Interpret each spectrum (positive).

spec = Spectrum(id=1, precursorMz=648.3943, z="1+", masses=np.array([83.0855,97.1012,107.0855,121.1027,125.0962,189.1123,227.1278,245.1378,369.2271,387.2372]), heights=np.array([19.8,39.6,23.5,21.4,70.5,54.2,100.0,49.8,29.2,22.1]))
Likely formula C32H54O12 ([M+NH4]+, ion C32H58NO12+). RT 283 s.
Fragment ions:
- 387.2372 C20H35O7+
- 369.2271 C20H33O6+
- 245.1378 C12H21O5+
- 227.1278 C12H19O4+
- 189.1123 C9H17O4+
- 107.0855 C8H11+
- 97.1012 C7H13+
- 83.0855 C6H11+

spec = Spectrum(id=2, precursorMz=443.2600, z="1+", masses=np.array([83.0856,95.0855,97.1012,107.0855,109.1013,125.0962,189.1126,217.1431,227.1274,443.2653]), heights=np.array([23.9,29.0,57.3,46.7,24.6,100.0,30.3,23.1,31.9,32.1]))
The ion is C23H39O8+. RT 285 s.
Fragment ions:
- 443.2653 precursor
- 227.1274 C12H19O4+
- 217.1431 C11H21O4+
- 189.1126 C9H17O4+
- 109.1013 C8H13+
- 107.0855 C8H11+
- 97.1012 C7H13+
- 95.0855 C7H11+
- 83.0856 C6H11+

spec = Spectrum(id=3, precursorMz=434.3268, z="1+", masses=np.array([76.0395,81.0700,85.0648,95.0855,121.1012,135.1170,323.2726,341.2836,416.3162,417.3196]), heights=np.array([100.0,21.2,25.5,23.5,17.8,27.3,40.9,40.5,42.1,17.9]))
Tentative: Glycolithocholic acid (C26H43NO4, [M+H]+), CC(CCC(=O)NCC(=O)O)C1CCC2C3CCC4CC(O)CCC4(C)C3CCC12C, or a close isomer. Compound class: Steroids and steroid derivatives. RT 292 s.
Fragment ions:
- 416.3162 C26H42NO3+
- 341.2836 C24H37O+
- 323.2726 C24H35+
- 135.1170 C10H15+
- 121.1012 C9H13+
- 95.0855 C7H11+
- 85.0648 C5H9O+
- 81.0700 C6H9+
- 76.0395 C2H6NO2+

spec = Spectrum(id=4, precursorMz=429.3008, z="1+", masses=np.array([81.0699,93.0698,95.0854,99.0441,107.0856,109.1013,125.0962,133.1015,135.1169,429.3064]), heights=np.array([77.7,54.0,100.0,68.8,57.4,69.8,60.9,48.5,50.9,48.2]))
The ion is C27H41O4+. RT 292 s.
Fragment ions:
- 135.1169 C10H15+
- 133.1015 C10H13+
- 109.1013 C8H13+
- 107.0856 C8H11+
- 99.0441 C5H7O2+
- 95.0854 C7H11+
- 93.0698 C7H9+
- 81.0699 C6H9+

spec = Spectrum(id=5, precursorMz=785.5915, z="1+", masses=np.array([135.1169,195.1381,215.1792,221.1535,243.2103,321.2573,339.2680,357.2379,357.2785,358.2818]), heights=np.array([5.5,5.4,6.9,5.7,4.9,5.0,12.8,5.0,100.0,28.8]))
The ion is C48H81O8+. Class: Steroids and steroid derivatives. RT 296 s.
Ranked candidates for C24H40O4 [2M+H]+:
- 30% Deoxycholic acid, CC(CCC(=O)O)C1CCC2C3CCC4CC(O)CCC4(C)C3CC(O)C12C
- 13% ChenoDeoxyCholic acid, CC(CCC(=O)O)C1CCC2C3C(O)CC4CC(O)CCC4(C)C3CCC12C
- 5% Hyodeoxycholic acid, CC(CCC(=O)O)C1CCC2C3CC(O)C4CC(O)CCC4(C)C3CCC12C
- 4% CC(CCC(=O)O)C1CCC2C3CCC4CC(O)CCC4(C)C3C(O)CC12C
- 3% 1beta,3alpha-Dihydroxy-5beta-cholan-24-oic Acid, CC(CCC(=O)O)C1CCC2C3CCC4CC(O)CC(O)C4(C)C3CCC12C
- 45% none of these
Fragment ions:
- 357.2785 C24H37O2+
- 339.2680 C24H35O+
- 321.2573 C24H33+
- 243.2103 C18H27+
- 221.1535 C14H21O2+
- 215.1792 C16H23+
- 195.1381 C12H19O2+
- 135.1169 C10H15+

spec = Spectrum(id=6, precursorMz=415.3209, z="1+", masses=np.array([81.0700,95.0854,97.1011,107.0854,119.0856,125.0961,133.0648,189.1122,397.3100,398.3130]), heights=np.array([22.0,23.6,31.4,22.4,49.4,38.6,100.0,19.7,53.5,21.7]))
The ion is C27H43O3+. Class: Steroids and steroid derivatives. RT 299 s.
Fragment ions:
- 397.3100 C27H41O2+
- 133.0648 C9H9O+
- 119.0856 C9H11+
- 107.0854 C8H11+
- 97.1011 C7H13+
- 95.0854 C7H11+
- 81.0700 C6H9+

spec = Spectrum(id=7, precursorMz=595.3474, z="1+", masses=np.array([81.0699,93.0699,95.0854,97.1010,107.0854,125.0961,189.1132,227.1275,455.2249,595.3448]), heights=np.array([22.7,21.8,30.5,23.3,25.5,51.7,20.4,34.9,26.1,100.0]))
The ion is C32H51O10+. This ion alone may not settle the call. RT 300 s.
Fragment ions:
- 595.3448 precursor
- 455.2249 C23H35O9+
- 227.1275 C12H19O4+
- 189.1132 C9H17O4+
- 107.0854 C8H11+
- 97.1010 C7H13+
- 95.0854 C7H11+
- 93.0699 C7H9+
- 81.0699 C6H9+

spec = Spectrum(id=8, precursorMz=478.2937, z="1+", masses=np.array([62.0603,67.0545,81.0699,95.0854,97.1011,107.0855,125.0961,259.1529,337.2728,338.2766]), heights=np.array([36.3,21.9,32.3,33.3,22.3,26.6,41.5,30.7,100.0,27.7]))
[M+H]+ of LPE 18:2, C23H44NO7P (rule-based lipid annotation). RT 301 s.
Fragment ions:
- 337.2728 C21H37O3+
- 107.0855 C8H11+
- 97.1011 C7H13+
- 95.0854 C7H11+
- 81.0699 C6H9+
- 67.0545 C5H7+
- 62.0603 C2H8NO+

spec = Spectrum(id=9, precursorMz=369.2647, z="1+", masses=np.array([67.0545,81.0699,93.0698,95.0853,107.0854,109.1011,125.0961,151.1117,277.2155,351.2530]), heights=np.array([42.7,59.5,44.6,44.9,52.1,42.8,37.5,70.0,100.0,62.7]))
Best ion formula, uncertain: C21H37O5+. RT 304 s.
Fragment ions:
- 351.2530 C21H35O4+
- 277.2155 C18H29O2+
- 151.1117 C10H15O+
- 109.1011 C8H13+
- 107.0854 C8H11+
- 95.0853 C7H11+
- 93.0698 C7H9+
- 81.0699 C6H9+
- 67.0545 C5H7+

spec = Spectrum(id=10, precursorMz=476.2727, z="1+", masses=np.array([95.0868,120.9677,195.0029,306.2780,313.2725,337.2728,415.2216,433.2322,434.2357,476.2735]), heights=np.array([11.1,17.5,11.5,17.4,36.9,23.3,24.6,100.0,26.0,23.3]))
Tentative: LPE 16:0 (C21H44NO7P, [M+Na]+). Branching and the place of the chain on the backbone are not determined. Class: lysophosphatidylethanolamine. RT 306 s.
Fragment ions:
- 476.2735 precursor
- 433.2322 C19H39NaO7P+
- 415.2216 C19H37NaO6P+
- 313.2725 C19H37O3+
- 195.0029 C3H9NaO6P+
- 120.9677 C2H2O4P+

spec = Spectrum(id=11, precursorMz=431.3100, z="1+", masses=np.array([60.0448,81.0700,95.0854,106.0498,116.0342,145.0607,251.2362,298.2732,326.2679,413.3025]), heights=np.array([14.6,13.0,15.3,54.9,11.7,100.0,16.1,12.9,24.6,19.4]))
Likely formula C22H42N2O6 ([M+H]+, ion C22H43N2O6+). Class: Carboxylic acids and derivatives. RT 310 s.
Ranked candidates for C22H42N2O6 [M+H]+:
- 30% N-3-hydroxy-13-methyl-hexadecanoyl glycyl-serine, CC(C)CCCCCCCCCCCC(O)CC(=O)NCC(=O)NC(CO)C(=O)O
- 3% CCCCCCCCCCCCCCC(O)CC(=O)NCC(=O)NC(CO)C(=O)O (in silico)
- 3% CCCC(C)CCCCCCCCCC(O)CC(=O)NCC(=O)NC(CO)C(=O)O
- 64% none of these
Fragment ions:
- 413.3025 C22H41N2O5+
- 326.2679 C19H36NO3+
- 298.2732 C18H36NO2+
- 251.2362 C17H31O+
- 145.0607 C5H9N2O3+
- 116.0342 C4H6NO3+
- 106.0498 C3H8NO3+
- 95.0854 C7H11+
- 81.0700 C6H9+
- 60.0448 C2H6NO+

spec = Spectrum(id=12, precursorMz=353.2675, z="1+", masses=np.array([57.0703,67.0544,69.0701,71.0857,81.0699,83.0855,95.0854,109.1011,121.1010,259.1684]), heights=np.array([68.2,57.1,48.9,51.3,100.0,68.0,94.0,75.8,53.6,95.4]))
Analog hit: FA 18:2;O | [M+H]+ | delta +56.0262 | +C3H4O. Ion C21H37O4+, neutral C21H36O4. The formula is firmer than the structure. RT 312 s.
Fragment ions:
- 121.1010 C9H13+
- 109.1011 C8H13+
- 95.0854 C7H11+
- 83.0855 C6H11+
- 81.0699 C6H9+
- 71.0857 C5H11+
- 69.0701 C5H9+
- 67.0544 C5H7+
- 57.0703 C4H9+

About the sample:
Source: Homo sapiens
Instrument: Q Exactive
Preparation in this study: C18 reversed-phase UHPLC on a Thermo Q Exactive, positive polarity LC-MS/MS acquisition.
Material: feces
Method: C18 RP-UHPLC, positive mode, Q Exactive
Dataset: ONR HumanStudy
